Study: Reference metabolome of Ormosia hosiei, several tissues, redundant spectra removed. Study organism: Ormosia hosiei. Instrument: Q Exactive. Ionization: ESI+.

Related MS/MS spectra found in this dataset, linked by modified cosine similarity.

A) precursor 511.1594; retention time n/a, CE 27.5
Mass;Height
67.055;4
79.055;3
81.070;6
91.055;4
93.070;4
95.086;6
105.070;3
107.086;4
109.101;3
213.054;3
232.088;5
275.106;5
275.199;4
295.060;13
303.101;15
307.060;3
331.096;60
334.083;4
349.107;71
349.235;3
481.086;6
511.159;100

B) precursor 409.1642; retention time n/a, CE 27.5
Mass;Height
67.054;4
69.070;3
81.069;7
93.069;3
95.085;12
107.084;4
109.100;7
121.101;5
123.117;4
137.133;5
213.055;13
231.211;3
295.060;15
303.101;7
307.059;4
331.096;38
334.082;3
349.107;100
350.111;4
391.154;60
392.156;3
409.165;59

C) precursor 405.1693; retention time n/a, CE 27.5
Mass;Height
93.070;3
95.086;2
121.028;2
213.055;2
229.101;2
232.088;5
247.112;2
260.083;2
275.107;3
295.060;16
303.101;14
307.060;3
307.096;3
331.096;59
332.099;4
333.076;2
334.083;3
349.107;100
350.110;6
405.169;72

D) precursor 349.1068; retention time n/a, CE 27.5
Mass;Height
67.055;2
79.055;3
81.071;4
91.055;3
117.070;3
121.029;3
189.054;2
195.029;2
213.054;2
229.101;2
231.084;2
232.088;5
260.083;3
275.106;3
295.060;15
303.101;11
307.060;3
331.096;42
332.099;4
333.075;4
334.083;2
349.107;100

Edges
A - C: 105.990 (+C2H2O5)
A - B: 101.995 (+C3H2O4)
A - D: 162.053 (+C6H10O5)

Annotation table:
C: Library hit: osajin; C25H24O5; [M+H]+; c1(-c2ccc(O)cc2)coc2c3c(c(CC=C(C)C)c(O)c2c1=O)OC(C)(C)C=C3. Class: Isoflavonoids.
A: Ion formula probably C27H27O10+.
B: Ion formula probably C24H25O6+.
D: The ion is C21H17O5+. Estimated probability 0.99.
